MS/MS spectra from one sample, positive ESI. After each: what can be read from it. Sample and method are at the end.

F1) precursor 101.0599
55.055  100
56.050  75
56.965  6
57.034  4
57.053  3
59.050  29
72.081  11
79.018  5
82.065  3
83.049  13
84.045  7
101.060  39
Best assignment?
Ion C5H9O2+, likely [M+H]+ of C5H8O2; structure open. It comes off at 0.3 min.
Possible structures for C5H8O2 [M+H]+ (probability): 5-valerolactone, O=C1CCCCO1 25%; 4-pentenoic acid, C=CCCC(=O)O 5%; Gamma-Valerolactone, CC1CCC(=O)O1 5%; Glutaraldehyde, O=CCCCC=O 3%; not listed 62%
Fragment ions: 55.055 = C4H7+ loss of CH2O2; 59.050 = C3H7O+ loss of C2H2O; 83.049 = C5H7O+ loss of H2O; 101.060 = C5H9O2+ precursor

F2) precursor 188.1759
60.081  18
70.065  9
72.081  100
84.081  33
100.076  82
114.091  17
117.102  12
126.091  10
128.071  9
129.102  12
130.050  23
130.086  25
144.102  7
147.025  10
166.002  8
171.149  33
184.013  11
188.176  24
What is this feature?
N1-Acetylspermidine, C9H21N3O, [M+H]+, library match (level 2). SMILES CC(=O)NCCCNCCCCN. It comes off at 0.3 min.
Fragment ions: 60.081 = C3H10N+; 70.065 = C4H8N+; 72.081 = C4H10N+ (*CCCCN); 84.081 = C5H10N+; 100.076 = C5H10NO+ (*CCCNC(C)=O); 114.091 = C6H12NO+ loss of C3H10N2; 117.102 = C5H13N2O+ (*NCCCNC(C)=O); 129.102 = C6H13N2O+ (*CNCCCNC(C)=O); 171.149 = C9H19N2O+ loss of NH3; 188.176 = C9H22N3O+ precursor

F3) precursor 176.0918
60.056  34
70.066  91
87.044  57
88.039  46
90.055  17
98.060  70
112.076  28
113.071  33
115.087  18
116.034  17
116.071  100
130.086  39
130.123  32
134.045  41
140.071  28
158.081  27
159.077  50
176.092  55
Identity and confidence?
Ion C7H14NO4+, likely [M+H]+ of C7H13NO4; structure open. It comes off at 0.3 min.
Possible structures for C7H13NO4 [M+H]+ (probability): Spermidic acid, O=C(O)CCCNCCC(=O)O 15%; CC(CC(=O)O)NC(C)C(=O)O 5%; not listed 80%
Fragment ions: 70.066 = C4H8N+; 87.044 = C4H7O2+ loss of C3H7NO2; 88.039 = C3H6NO2+ loss of C4H8O2; 90.055 = C3H8NO2+ loss of C4H6O2; 98.060 = C5H8NO+ loss of C2H6O3; 112.076 = C6H10NO+ loss of CH2O2 + H2O; 116.034 = C4H6NO3+ loss of C3H8O; 116.071 = C5H10NO2+ loss of C2H4O2; 130.086 = C6H12NO2+ loss of CH2O2; 134.045 = C4H8NO4+ loss of C3H6; 140.071 = C7H10NO2+ loss of 2 H2O; 158.081 = C7H12NO3+ loss of H2O; 176.092 = C7H14NO4+ precursor

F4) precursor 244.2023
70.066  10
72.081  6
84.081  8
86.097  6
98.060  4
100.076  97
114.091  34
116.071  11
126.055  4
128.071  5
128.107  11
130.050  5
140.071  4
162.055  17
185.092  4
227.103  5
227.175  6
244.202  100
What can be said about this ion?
Ion C12H26N3O2+, likely [M+H]+ of C12H25N3O2; structure open. It comes off at 0.4 min.
Possible structures for C12H25N3O2 [M+H]+ (probability): CCC(=O)NCCCCNCCCNC(C)=O (in silico) 17%; CCC(=O)NCCCNCCCCNC(C)=O (in silico) 4%; not listed 79%
Fragment ions: 70.066 = C4H8N+; 72.081 = C4H10N+; 84.081 = C5H10N+; 86.097 = C5H12N+; 98.060 = C5H8NO+; 100.076 = C5H10NO+; 114.091 = C6H12NO+; 116.071 = C5H10NO2+; 126.055 = C6H8NO2+; 128.071 = C6H10NO2+; 128.107 = C7H14NO+; 227.175 = C12H23N2O2+ loss of NH3; 244.202 = C12H26N3O2+ precursor

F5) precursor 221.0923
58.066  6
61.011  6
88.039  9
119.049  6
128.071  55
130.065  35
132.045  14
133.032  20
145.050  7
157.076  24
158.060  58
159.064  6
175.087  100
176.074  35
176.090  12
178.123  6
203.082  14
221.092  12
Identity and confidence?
Ion C11H13N2O3+, likely [M+H]+ of C11H12N2O3; structure open. It comes off at 0.4 min.
Possible structures for C11H12N2O3 [M+H]+ (probability): Oxindolylalanine, NC(CC1C(=O)Nc2ccccc21)C(=O)O 36%; not listed 64%
Fragment ions: 58.066 = C3H8N+; 88.039 = C3H6NO2+; 119.049 = C8H7O+; 128.071 = C6H10NO2+ loss of C5H3NO; 130.065 = C9H8N+ loss of C2H5NO3; 132.045 = C8H6NO+ loss of C3H7NO2; 157.076 = C10H9N2+ loss of CH2O2 + H2O; 158.060 = C10H8NO+ loss of CH5NO2; 175.087 = C10H11N2O+ loss of CH2O2; 203.082 = C11H11N2O2+ loss of H2O; 221.092 = C11H13N2O3+ precursor

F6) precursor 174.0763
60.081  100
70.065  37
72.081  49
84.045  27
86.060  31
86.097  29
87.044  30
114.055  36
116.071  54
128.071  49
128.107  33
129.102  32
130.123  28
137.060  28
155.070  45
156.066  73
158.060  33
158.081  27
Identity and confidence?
Composition C7H12NO4+; not identified further. It comes off at 0.4 min.
Fragment ions: 60.081 = C3H10N+; 70.065 = C4H8N+; 72.081 = C4H10N+; 84.045 = C4H6NO+ loss of C3H6O3; 86.060 = C4H8NO+ loss of C3H4O3; 86.097 = C5H12N+ loss of C2O4; 87.044 = C4H7O2+ loss of C3H5NO2; 114.055 = C5H8NO2+ loss of C2H4O2; 116.071 = C5H10NO2+ loss of C2H2O2; 128.071 = C6H10NO2+ loss of CH2O2; 156.066 = C7H10NO3+ loss of H2O

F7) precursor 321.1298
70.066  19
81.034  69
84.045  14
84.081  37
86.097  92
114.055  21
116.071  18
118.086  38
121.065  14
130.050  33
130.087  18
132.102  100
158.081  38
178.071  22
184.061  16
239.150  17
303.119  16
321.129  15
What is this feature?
Ion C12H21N2O8+, likely [M+H]+ of C12H20N2O8; structure open. It comes off at 0.3 min.
Fragment ions: 70.066 = C4H8N+; 81.034 = C5H5O+; 84.045 = C4H6NO+; 84.081 = C5H10N+; 86.097 = C5H12N+; 114.055 = C5H8NO2+; 116.071 = C5H10NO2+; 118.086 = C5H12NO2+; 121.065 = C8H9O+; 130.050 = C5H8NO3+; 130.087 = C6H12NO2+; 132.102 = C6H14NO2+; 158.081 = C7H12NO3+; 178.071 = C6H12NO5+; 184.061 = C8H10NO4+; 303.119 = C12H19N2O7+ loss of H2O; 321.129 = C12H21N2O8+ precursor

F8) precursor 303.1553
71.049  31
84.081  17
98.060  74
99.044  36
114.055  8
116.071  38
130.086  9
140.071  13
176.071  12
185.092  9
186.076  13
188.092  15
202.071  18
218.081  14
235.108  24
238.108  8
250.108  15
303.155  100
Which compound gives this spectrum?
Ion formula probably C13H23N2O6+. It comes off at 0.3 min.
Possible structures for C13H22N2O6 [M+H]+ (probability): Mycosporine glutaminol, COC1=C(NC(CO)CCC(N)=O)CC(O)(CO)CC1=O 11%; not listed 89%
Fragment ions: 71.049 = C4H7O+; 84.081 = C5H10N+; 98.060 = C5H8NO+; 99.044 = C5H7O2+; 114.055 = C5H8NO2+; 116.071 = C5H10NO2+; 130.086 = C6H12NO2+; 140.071 = C7H10NO2+; 176.071 = C10H10NO2+; 185.092 = C8H13N2O3+; 186.076 = C8H12NO4+; 188.092 = C8H14NO4+; 202.071 = C8H12NO5+; 218.081 = C12H12NO3+ loss of CH11NO3; 235.108 = C12H15N2O3+ loss of CH8O3; 238.108 = C12H16NO4+ loss of CH7NO2; 250.108 = C13H16NO4+ loss of 2 H2O + NH3; 303.155 = C13H23N2O6+ precursor

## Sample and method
Organism: Mus musculus
MS platform: Q Exactive
Run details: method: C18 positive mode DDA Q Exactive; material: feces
Project: Maternal Infant Mouse Antibiotics
Accession: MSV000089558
